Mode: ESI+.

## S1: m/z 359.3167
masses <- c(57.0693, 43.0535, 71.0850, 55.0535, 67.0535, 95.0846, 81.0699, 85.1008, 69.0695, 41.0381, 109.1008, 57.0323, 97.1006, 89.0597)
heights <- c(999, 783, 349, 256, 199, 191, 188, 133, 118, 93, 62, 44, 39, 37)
C21H43O4+; most likely C21H42O4 as [M+H]+. No structure assigned. Class: Glycerolipids. It comes off at 553 s.
Peaks: m/z 41.0381 C3H5+ | m/z 43.0535 C3H7+ | m/z 55.0535 C4H7+ | m/z 57.0323 C3H5O+ | m/z 57.0693 C4H9+ | m/z 67.0535 C5H7+ | m/z 69.0695 C5H9+ | m/z 71.0850 C5H11+ | m/z 81.0699 C6H9+ | m/z 85.1008 C6H13+ | m/z 95.0846 C7H11+ | m/z 109.1008 C8H13+

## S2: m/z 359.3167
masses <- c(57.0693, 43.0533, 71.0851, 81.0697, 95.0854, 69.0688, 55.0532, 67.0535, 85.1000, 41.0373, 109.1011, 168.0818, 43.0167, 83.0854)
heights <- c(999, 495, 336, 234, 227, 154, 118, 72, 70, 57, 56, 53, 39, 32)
C21H43O4+; most likely C21H42O4 as [M+H]+. No structure assigned. It comes off at 549 s.
Peaks: m/z 43.0533 C3H7+ | m/z 55.0532 C4H7+ | m/z 57.0693 C4H9+ | m/z 67.0535 C5H7+ | m/z 69.0688 C5H9+ | m/z 71.0851 C5H11+ | m/z 81.0697 C6H9+ | m/z 85.1000 C6H13+ | m/z 95.0854 C7H11+ | m/z 109.1011 C8H13+

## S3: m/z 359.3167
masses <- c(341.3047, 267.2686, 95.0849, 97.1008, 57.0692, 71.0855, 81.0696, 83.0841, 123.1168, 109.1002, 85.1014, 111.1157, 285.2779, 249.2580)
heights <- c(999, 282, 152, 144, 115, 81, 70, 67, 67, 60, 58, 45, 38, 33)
Level 3: C21H42O4 | [M+H]+ | MG 18:0 or isomer. The spectrum gives chain length, not branching or attachment site. It comes off at 553 s.
Peaks: m/z 57.0692 C4H9+ | m/z 71.0855 C5H11+ | m/z 81.0696 C6H9+ | m/z 83.0841 C6H11+ | m/z 85.1014 C6H13+ | m/z 95.0849 C7H11+ | m/z 97.1008 C7H13+ | m/z 109.1002 C8H13+ | m/z 111.1157 C8H15+ | m/z 123.1168 C9H15+ | m/z 249.2580 C18H33+ | m/z 267.2686 C18H35O+ | m/z 285.2779 C18H37O2+ | m/z 341.3047 C21H41O3+

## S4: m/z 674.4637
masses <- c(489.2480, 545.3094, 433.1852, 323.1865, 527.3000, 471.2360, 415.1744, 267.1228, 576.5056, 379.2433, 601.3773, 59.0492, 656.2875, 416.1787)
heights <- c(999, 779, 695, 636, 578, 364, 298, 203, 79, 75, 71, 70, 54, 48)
The ion is C39H64NO8+. Class: Benzene and substituted derivatives. It comes off at 546 s.
Peaks: m/z 59.0492 C3H7O+ | m/z 267.1228 C14H19O5+ | m/z 323.1865 C21H25NO2+• | m/z 433.1852 C23H29O8+ | m/z 489.2480 C27H37O8+ | m/z 545.3094 C31H45O8+

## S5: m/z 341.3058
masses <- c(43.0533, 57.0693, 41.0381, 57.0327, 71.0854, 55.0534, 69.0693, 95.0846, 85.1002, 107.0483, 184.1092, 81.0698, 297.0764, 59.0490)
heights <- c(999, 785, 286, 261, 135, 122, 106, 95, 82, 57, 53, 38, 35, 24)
The ion is C21H41O3+. It comes off at 557 s.
Peaks: m/z 41.0381 C3H5+ | m/z 43.0533 C3H7+ | m/z 55.0534 C4H7+ | m/z 57.0327 C3H5O+ | m/z 57.0693 C4H9+ | m/z 69.0693 C5H9+ | m/z 71.0854 C5H11+ | m/z 85.1002 C6H13+ | m/z 95.0846 C7H11+ | m/z 107.0483 C7H7O+

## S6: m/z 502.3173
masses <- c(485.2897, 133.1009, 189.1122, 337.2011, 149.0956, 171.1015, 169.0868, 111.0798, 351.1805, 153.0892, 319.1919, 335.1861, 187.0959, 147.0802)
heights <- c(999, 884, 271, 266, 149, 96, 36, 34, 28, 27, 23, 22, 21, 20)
C29H40O6, [M+NH4]+: CCCc1ccc(C2OC(C(O)CO)C3OC(c4ccc(CCC)cc4)OC(CCC)C3O2)cc1 or an isomer (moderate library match). It comes off at 533 s.
Peaks: m/z 133.1009 C10H13+ | m/z 147.0802 C10H11O+ | m/z 149.0956 C10H13O+ | m/z 171.1015 C9H15O3+ | m/z 189.1122 C9H17O4+ | m/z 485.2897 C29H41O6+

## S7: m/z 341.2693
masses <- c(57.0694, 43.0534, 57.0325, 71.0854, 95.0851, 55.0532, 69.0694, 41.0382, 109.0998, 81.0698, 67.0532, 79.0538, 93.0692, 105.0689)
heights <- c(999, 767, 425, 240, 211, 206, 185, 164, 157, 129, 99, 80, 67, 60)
The ion is C20H37O4+. It comes off at 552 s.
Peaks: m/z 41.0382 C3H5+ | m/z 43.0534 C3H7+ | m/z 55.0532 C4H7+ | m/z 57.0325 C3H5O+ | m/z 57.0694 C4H9+ | m/z 67.0532 C5H7+ | m/z 69.0694 C5H9+ | m/z 71.0854 C5H11+ | m/z 79.0538 C6H7+ | m/z 81.0698 C6H9+ | m/z 93.0692 C7H9+ | m/z 95.0851 C7H11+ | m/z 105.0689 C8H9+ | m/z 109.0998 C8H13+

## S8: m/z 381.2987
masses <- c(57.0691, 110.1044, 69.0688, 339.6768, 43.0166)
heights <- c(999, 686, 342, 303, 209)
The ion is C21H42NaO4+. Class: Glycerolipids. This ion alone may not settle the call. It comes off at 554 s.
Peaks: m/z 57.0691 C4H9+ | m/z 69.0688 C5H9+

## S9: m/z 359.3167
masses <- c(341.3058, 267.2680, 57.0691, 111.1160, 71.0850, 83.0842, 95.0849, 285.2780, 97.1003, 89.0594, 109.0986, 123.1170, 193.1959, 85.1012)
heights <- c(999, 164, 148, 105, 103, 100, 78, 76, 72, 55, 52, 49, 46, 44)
C21H42O4, [M+H]+: MG 18:0 or an isomer (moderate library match). The spectrum gives chain length, not branching or attachment site. It comes off at 549 s.
Peaks: m/z 57.0691 C4H9+ | m/z 71.0850 C5H11+ | m/z 83.0842 C6H11+ | m/z 85.1012 C6H13+ | m/z 95.0849 C7H11+ | m/z 97.1003 C7H13+ | m/z 111.1160 C8H15+ | m/z 123.1170 C9H15+ | m/z 267.2680 C18H35O+ | m/z 285.2780 C18H37O2+ | m/z 341.3058 C21H41O3+

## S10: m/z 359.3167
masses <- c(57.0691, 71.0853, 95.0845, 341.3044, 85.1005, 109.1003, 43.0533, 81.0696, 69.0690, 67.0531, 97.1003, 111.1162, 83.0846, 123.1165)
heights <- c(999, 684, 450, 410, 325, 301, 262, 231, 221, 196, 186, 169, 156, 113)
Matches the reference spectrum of MG 18:0: C21H42O4, ion [M+H]+. It comes off at 555 s.
Peaks: m/z 57.0691 C4H9+ | m/z 67.0531 C5H7+ | m/z 69.0690 C5H9+ | m/z 71.0853 C5H11+ | m/z 81.0696 C6H9+ | m/z 83.0846 C6H11+ | m/z 85.1005 C6H13+ | m/z 95.0845 C7H11+ | m/z 97.1003 C7H13+ | m/z 109.1003 C8H13+ | m/z 111.1162 C8H15+ | m/z 123.1165 C9H15+ | m/z 341.3044 C21H41O3+

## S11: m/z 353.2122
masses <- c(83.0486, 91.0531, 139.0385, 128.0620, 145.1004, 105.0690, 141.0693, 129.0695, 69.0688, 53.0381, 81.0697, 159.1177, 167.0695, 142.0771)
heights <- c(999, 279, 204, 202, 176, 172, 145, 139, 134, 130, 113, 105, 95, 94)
C23H29O3+; most likely C23H28O3 as [M+H]+. No structure assigned. It comes off at 555 s.
Peaks: m/z 53.0381 C4H5+ | m/z 69.0688 C5H9+ | m/z 81.0697 C6H9+ | m/z 83.0486 C5H7O+ | m/z 91.0531 C7H7+ | m/z 105.0690 C8H9+ | m/z 128.0620 C10H8+• | m/z 129.0695 C10H9+ | m/z 139.0385 C7H7O3+ | m/z 141.0693 C11H9+ | m/z 145.1004 C11H13+ | m/z 167.0695 C9H11O3+
Ranked candidates for C23H28O3 [M+H]+: Citreoviripyrone A, COc1cc(=O)oc(C=CC=CC2C(C)C3(C)C=C(C)C=C(C)C23)c1C, p=23% | Citreomontanin, CC=C(C)C=C(C)C=C(C)C=CC=CC=Cc1oc(=O)cc(OC)c1C, p=5% | COc1oc(CCC(C)=CC(C)=Cc2ccc(C)cc2)c(C)c(=O)c1C, p=4% | CCC=C(C)C=C(C)C=CC=CC=CC=Cc1oc(=O)cc(OC)c1C, p=4% | something else, p=64%

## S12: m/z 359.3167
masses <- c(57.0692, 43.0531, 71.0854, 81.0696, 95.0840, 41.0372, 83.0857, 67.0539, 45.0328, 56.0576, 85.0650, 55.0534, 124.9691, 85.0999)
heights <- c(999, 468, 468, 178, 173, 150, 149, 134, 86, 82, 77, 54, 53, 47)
C21H43O4+; most likely C21H42O4 as [M+H]+. No structure assigned. It comes off at 552 s.
Peaks: m/z 43.0531 C3H7+ | m/z 45.0328 C2H5O+ | m/z 55.0534 C4H7+ | m/z 57.0692 C4H9+ | m/z 67.0539 C5H7+ | m/z 71.0854 C5H11+ | m/z 81.0696 C6H9+ | m/z 83.0857 C6H11+ | m/z 85.0650 C5H9O+ | m/z 85.0999 C6H13+

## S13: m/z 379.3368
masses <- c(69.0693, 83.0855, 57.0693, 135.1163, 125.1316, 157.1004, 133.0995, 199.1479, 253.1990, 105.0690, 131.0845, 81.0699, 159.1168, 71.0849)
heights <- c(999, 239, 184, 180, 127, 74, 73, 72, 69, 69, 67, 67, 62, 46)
The ion is C28H43+. Class: Steroids and steroid derivatives. It comes off at 545 s.
Peaks: m/z 57.0693 C4H9+ | m/z 69.0693 C5H9+ | m/z 71.0849 C5H11+ | m/z 81.0699 C6H9+ | m/z 83.0855 C6H11+ | m/z 105.0690 C8H9+ | m/z 125.1316 C9H17+ | m/z 131.0845 C10H11+ | m/z 135.1163 C10H15+ | m/z 157.1004 C12H13+ | m/z 159.1168 C12H15+ | m/z 199.1479 C15H19+
Ranked candidates: Ergosterol, CC(C)C(C)C=CC(C)C1CCC2C3=CC=C4CC(O)CCC4(C)C3CCC21C as [M+H-H2O]+, p=26% | CC(C)C(C)C=CC(C)C1CCC2C3C(O)C=C4CC(O)CCC4(C)C3CCC12C as [M+H-2H2O]+, p=8% | CC1=C(C=CC2=CCCC3(C)C2CCC3C(C)C=CC(C)C(C)C)CC(O)CC1 as [M+H-H2O]+, p=4% | ergosta-7,22-diene-3beta,6beta-diol, CC(C)C(C)C=CC(C)C1CCC2C3=CC(O)C4CC(O)CCC4(C)C3CCC21C as [M+H-2H2O]+, p=3% | something else, p=59%

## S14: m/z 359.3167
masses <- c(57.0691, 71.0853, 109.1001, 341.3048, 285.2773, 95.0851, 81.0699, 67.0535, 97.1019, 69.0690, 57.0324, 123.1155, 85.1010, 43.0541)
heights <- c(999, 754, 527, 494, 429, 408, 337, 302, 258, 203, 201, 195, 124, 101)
Level 3: C21H42O4 | [M+H]+ | MG 18:0 or isomer. The spectrum gives chain length, not branching or attachment site. It comes off at 549 s.
Peaks: m/z 57.0324 C3H5O+ | m/z 57.0691 C4H9+ | m/z 67.0535 C5H7+ | m/z 69.0690 C5H9+ | m/z 71.0853 C5H11+ | m/z 81.0699 C6H9+ | m/z 85.1010 C6H13+ | m/z 95.0851 C7H11+ | m/z 97.1019 C7H13+ | m/z 109.1001 C8H13+ | m/z 123.1155 C9H15+ | m/z 341.3048 C21H41O3+

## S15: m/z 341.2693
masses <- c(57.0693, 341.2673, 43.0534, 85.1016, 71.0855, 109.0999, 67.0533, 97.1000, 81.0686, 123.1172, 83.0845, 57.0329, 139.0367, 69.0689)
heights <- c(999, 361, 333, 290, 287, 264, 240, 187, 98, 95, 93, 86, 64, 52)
The ion is C20H37O4+. It comes off at 552 s.
Peaks: m/z 43.0534 C3H7+ | m/z 57.0329 C3H5O+ | m/z 57.0693 C4H9+ | m/z 67.0533 C5H7+ | m/z 69.0689 C5H9+ | m/z 71.0855 C5H11+ | m/z 81.0686 C6H9+ | m/z 83.0845 C6H11+ | m/z 85.1016 C6H13+ | m/z 97.1000 C7H13+ | m/z 109.0999 C8H13+ | m/z 123.1172 C9H15+ | m/z 341.2673 precursor

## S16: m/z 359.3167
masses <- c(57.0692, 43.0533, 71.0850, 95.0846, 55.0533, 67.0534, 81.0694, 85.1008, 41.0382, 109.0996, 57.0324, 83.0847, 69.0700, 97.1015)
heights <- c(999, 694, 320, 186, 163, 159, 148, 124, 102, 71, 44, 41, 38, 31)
C21H43O4+; most likely C21H42O4 as [M+H]+. No structure assigned. Class: Glycerolipids. It comes off at 555 s.
Peaks: m/z 41.0382 C3H5+ | m/z 43.0533 C3H7+ | m/z 55.0533 C4H7+ | m/z 57.0324 C3H5O+ | m/z 57.0692 C4H9+ | m/z 67.0534 C5H7+ | m/z 71.0850 C5H11+ | m/z 81.0694 C6H9+ | m/z 83.0847 C6H11+ | m/z 85.1008 C6H13+ | m/z 95.0846 C7H11+

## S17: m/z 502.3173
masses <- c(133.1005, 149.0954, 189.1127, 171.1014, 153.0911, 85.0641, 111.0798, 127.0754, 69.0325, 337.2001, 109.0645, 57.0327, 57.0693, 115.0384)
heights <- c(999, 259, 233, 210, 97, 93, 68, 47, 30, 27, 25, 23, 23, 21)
[M+NH4]+ of C29H40O6; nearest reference CCCc1ccc(C2OC(C(O)CO)C3OC(c4ccc(CCC)cc4)OC(CCC)C3O2)cc1, or a close isomer. It comes off at 533 s.
Peaks: m/z 85.0641 C5H9O+ | m/z 109.0645 C7H9O+ | m/z 133.1005 C10H13+ | m/z 149.0954 C10H13O+ | m/z 153.0911 C9H13O2+ | m/z 171.1014 C9H15O3+ | m/z 189.1127 C9H17O4+

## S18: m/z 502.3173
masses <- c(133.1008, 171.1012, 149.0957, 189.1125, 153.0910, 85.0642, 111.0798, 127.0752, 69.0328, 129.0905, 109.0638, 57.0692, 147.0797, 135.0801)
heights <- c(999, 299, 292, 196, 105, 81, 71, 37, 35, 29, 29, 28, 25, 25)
[M+NH4]+ of C29H40O6; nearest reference CCCc1ccc(C2OC(C(O)CO)C3OC(c4ccc(CCC)cc4)OC(CCC)C3O2)cc1, or a close isomer. It comes off at 530 s.
Peaks: m/z 85.0642 C5H9O+ | m/z 109.0638 C7H9O+ | m/z 133.1008 C10H13+ | m/z 147.0797 C10H11O+ | m/z 149.0957 C10H13O+ | m/z 153.0910 C9H13O2+ | m/z 171.1012 C9H15O3+ | m/z 189.1125 C9H17O4+

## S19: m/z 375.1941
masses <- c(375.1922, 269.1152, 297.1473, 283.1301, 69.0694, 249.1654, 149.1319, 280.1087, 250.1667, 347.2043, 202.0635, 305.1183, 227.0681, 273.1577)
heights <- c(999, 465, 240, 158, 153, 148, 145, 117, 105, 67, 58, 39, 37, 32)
The ion is C23H28NaO3+. This ion alone may not settle the call. It comes off at 557 s.
Peaks: m/z 69.0694 C5H9+ | m/z 149.1319 C11H17+ | m/z 297.1473 C19H21O3+ | m/z 375.1922 precursor

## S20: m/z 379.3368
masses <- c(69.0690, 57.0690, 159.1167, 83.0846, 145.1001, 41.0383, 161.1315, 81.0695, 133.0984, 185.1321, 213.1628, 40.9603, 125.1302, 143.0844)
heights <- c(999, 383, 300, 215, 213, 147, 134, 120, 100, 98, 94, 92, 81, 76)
The ion is C28H43+. It comes off at 536 s.
Peaks: m/z 41.0383 C3H5+ | m/z 57.0690 C4H9+ | m/z 69.0690 C5H9+ | m/z 81.0695 C6H9+ | m/z 83.0846 C6H11+ | m/z 143.0844 C11H11+ | m/z 145.1001 C11H13+ | m/z 159.1167 C12H15+ | m/z 161.1315 C12H17+ | m/z 185.1321 C14H17+ | m/z 213.1628 C16H21+
Ranked candidates: Ergosterol, CC(C)C(C)C=CC(C)C1CCC2C3=CC=C4CC(O)CCC4(C)C3CCC21C as [M+H-H2O]+, p=26% | CC(C)C(C)C=CC(C)C1CCC2C3C(O)C=C4CC(O)CCC4(C)C3CCC12C as [M+H-2H2O]+, p=8% | CC1=C(C=CC2=CCCC3(C)C2CCC3C(C)C=CC(C)C(C)C)CC(O)CC1 as [M+H-H2O]+, p=4% | ergosta-7,22-diene-3beta,6beta-diol, CC(C)C(C)C=CC(C)C1CCC2C3=CC(O)C4CC(O)CCC4(C)C3CCC21C as [M+H-2H2O]+, p=3% | something else, p=59%

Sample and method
Listed for the study as a whole: Aspergillus parvulus, Aspergillus christenseniae, Talaromyces islandicus, Penicillium cf. griseofulvum
Instrument: 6545 Q-TOF LC/MS
Study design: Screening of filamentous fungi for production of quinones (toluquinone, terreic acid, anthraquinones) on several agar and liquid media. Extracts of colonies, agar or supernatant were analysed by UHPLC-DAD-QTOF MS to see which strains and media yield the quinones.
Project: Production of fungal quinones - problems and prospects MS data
